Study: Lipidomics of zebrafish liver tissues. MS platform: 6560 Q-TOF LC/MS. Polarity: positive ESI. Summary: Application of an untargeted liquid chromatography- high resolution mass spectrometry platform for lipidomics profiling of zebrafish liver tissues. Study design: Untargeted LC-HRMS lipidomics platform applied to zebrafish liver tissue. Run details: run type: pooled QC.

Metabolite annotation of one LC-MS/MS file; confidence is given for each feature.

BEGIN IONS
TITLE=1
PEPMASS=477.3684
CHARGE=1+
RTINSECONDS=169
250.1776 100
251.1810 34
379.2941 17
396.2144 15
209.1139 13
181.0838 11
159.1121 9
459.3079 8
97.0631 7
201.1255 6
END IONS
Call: No confident match or formula.

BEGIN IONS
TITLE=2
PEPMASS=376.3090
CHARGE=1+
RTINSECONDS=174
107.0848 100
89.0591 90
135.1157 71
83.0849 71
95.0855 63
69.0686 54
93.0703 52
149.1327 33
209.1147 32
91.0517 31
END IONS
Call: The ion is C20H42NO5+. Estimated probability 0.99.
Fragment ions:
m/z 83.0849 C6H11+
m/z 93.0703 C7H9+
m/z 95.0855 C7H11+
m/z 107.0848 C8H11+
m/z 135.1157 C10H15+
m/z 149.1327 C11H17+

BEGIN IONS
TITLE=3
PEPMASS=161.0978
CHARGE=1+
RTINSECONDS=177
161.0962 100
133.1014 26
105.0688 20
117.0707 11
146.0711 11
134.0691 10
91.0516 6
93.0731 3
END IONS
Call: The ion is C11H13O+. Estimated probability 1.00.
Fragment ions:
m/z 105.0688 C8H9+ (C3H4O lost)
m/z 117.0707 C9H9+ (C2H4O lost)
m/z 133.1014 C10H13+ (CO lost)
m/z 161.0962 precursor
Structure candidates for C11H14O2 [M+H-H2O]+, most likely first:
4-tert-Butylbenzoic acid, CC(C)(C)c1ccc(C(=O)O)cc1 (0.16)
none of these (0.84)

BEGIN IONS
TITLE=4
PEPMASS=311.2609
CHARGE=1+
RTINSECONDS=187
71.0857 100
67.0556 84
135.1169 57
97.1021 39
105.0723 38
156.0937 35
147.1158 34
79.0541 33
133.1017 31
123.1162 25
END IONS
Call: The ion is C19H35O3+. Estimated probability 0.99.
Fragment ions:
m/z 71.0857 C5H11+
m/z 79.0541 C6H7+
m/z 97.1021 C7H13+
m/z 123.1162 C9H15+
m/z 133.1017 C10H13+
m/z 135.1169 C10H15+
m/z 147.1158 C11H15+

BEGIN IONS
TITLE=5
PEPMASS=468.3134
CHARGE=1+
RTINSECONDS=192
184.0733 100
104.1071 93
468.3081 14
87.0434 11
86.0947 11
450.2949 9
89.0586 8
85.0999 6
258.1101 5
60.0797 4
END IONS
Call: Fragments are those of a lysophosphatidylcholine. Mass fits LPC 14:0, C22H46NO7P, as [M+H]+.
Fragment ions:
m/z 60.0797 C3H10N+
m/z 87.0434 C4H7O2+
m/z 89.0586 C4H9O2+
m/z 104.1071 C5H14NO+
m/z 184.0733 C5H15NO4P+
m/z 258.1101 C8H21NO6P+
m/z 450.2949 C22H45NO6P+ (H2O lost)
m/z 468.3081 precursor

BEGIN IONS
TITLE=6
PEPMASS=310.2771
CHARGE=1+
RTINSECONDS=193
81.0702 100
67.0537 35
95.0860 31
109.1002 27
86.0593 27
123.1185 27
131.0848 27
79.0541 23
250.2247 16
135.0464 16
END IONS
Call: The ion is C19H36NO2+. Estimated probability 0.97.
Fragment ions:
m/z 67.0537 C5H7+
m/z 79.0541 C6H7+
m/z 81.0702 C6H9+
m/z 86.0593 C4H8NO+
m/z 95.0860 C7H11+
m/z 109.1002 C8H13+
m/z 131.0848 C10H11+

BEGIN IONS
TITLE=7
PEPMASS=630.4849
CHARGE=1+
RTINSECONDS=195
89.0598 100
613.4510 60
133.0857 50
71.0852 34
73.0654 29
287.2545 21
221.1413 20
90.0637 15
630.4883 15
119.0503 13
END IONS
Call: The ion is C31H68NO11+. Class: Organooxygen compounds. Estimated probability 0.97.
Fragment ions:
m/z 71.0852 C5H11+
m/z 73.0654 C4H9O+
m/z 89.0598 C4H9O2+
m/z 133.0857 C6H13O3+
m/z 221.1413 C13H19NO2+•
m/z 613.4510 C31H65O11+ (NH3 lost)

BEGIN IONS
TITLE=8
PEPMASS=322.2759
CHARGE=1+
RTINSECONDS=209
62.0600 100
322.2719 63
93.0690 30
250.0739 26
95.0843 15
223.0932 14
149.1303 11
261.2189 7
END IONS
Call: N-acylethanolamine; NAE 18:3; C20H35NO2; [M+H]+. Double-bond position and branching are not determined.
Fragment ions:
m/z 62.0600 C2H8NO+
m/z 93.0690 C7H9+
m/z 95.0843 C7H11+
m/z 322.2719 precursor

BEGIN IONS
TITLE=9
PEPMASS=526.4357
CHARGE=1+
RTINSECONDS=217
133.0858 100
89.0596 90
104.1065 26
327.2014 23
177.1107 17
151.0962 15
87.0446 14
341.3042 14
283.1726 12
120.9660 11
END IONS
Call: The ion is C27H60NO8+. Class: Organooxygen compounds. Estimated probability 0.99.
Fragment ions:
m/z 87.0446 C4H7O2+
m/z 151.0962 C6H15O4+
m/z 327.2014 C14H31O8+

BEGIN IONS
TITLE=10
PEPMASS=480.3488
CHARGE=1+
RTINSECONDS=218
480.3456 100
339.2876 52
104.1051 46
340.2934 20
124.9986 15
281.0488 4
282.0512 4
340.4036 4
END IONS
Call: The ion is C24H51NO6P+. Class: Glycerophospholipids. Estimated probability 0.90.
Fragment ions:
m/z 124.9986 C2H6O4P+
m/z 339.2876 C21H39O3+
m/z 480.3456 precursor

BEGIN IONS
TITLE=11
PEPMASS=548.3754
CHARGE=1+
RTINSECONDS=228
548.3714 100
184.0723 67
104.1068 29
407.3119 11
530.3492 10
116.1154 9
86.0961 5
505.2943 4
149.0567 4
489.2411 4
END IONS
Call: [M+H]+ of LPC 20:2, C28H54NO7P (rule-based lipid annotation).
Fragment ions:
m/z 86.0961 C5H12N+
m/z 104.1068 C5H14NO+
m/z 184.0723 C5H15NO4P+
m/z 548.3714 precursor

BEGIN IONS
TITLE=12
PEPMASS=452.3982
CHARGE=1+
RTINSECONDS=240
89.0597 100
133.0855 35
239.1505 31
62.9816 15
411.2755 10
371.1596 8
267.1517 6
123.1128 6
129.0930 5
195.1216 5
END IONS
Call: Ion C24H54NO6+, likely [M+NH4]+ of C24H50O6; structure open. Class: Organooxygen compounds. Estimated probability 0.92.
Fragment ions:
m/z 195.1216 C8H19O5+
Structure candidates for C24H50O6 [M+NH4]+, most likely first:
CCCCCCCCCCCCCCOCCOCCOCCOCCOCCO (0.63)
none of these (0.37)

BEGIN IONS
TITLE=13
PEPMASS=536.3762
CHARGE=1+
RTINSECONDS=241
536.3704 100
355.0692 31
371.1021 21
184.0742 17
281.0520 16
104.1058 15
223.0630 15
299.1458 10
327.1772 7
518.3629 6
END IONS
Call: Lipid: LPC 19:1 (C27H54NO7P, [M+H]+).
Fragment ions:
m/z 184.0742 C5H15NO4P+
m/z 518.3629 C27H53NO6P+ (H2O lost)
m/z 536.3704 precursor

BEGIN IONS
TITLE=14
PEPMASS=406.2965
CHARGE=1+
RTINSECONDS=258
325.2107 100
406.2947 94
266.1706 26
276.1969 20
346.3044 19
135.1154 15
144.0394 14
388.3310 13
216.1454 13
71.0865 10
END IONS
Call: No annotation.

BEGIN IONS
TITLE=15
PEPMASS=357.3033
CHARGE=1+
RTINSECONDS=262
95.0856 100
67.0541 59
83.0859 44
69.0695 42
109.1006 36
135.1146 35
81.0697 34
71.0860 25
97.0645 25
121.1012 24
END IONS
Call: [M+H]+ of MG 18:1, C21H40O4. Estimated probability 0.94.
Fragment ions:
m/z 67.0541 C5H7+
m/z 69.0695 C5H9+
m/z 71.0860 C5H11+
m/z 81.0697 C6H9+
m/z 83.0859 C6H11+
m/z 95.0856 C7H11+
m/z 97.0645 C6H9O+
m/z 109.1006 C8H13+
m/z 121.1012 C9H13+

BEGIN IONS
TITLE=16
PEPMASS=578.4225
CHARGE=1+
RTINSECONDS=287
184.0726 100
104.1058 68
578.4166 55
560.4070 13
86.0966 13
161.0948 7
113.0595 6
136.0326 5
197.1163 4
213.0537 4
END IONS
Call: [M+H]+ of LPC 22:1, C30H60NO7P (rule-based lipid annotation).
Fragment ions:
m/z 86.0966 C5H12N+
m/z 113.0595 C6H9O2+
m/z 184.0726 C5H15NO4P+
m/z 197.1163 C11H17O3+
m/z 560.4070 C30H59NO6P+ (H2O lost)
m/z 578.4166 precursor

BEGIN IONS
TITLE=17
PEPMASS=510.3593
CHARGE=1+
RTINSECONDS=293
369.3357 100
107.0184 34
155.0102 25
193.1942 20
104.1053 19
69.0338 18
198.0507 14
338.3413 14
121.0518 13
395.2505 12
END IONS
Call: Lipid: LPE 20:0 (C25H52NO7P, [M+H]+).
Fragment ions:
m/z 69.0338 C4H5O+
m/z 121.0518 C7H7NO+•
m/z 155.0102 C3H8O5P+
m/z 193.1942 C14H25+
m/z 338.3413 C22H44NO+
m/z 369.3357 C23H45O3+

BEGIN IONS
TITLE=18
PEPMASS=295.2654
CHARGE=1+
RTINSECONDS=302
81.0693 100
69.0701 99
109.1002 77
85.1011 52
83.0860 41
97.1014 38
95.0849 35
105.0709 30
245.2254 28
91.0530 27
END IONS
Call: The ion is C19H35O2+. Estimated probability 1.00.
Fragment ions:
m/z 69.0701 C5H9+
m/z 81.0693 C6H9+
m/z 83.0860 C6H11+
m/z 85.1011 C6H13+
m/z 95.0849 C7H11+
m/z 97.1014 C7H13+
m/z 109.1002 C8H13+
m/z 245.2254 C18H29+ (CH6O2 lost)

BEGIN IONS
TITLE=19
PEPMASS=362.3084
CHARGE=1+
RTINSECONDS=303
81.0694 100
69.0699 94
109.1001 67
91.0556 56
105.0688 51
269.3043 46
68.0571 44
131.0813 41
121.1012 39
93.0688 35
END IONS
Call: The ion is C23H40NO2+. Estimated probability 0.96.
Fragment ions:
m/z 69.0699 C5H9+
m/z 81.0694 C6H9+
m/z 93.0688 C7H9+
m/z 105.0688 C8H9+
m/z 109.1001 C8H13+
m/z 121.1012 C9H13+

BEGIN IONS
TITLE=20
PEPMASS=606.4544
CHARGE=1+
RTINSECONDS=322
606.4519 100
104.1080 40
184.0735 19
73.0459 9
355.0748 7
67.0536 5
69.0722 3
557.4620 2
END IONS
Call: Lipid: LPC 24:1 (C32H64NO7P, [M+H]+).
Fragment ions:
m/z 67.0536 C5H7+
m/z 184.0735 C5H15NO4P+
m/z 606.4519 precursor
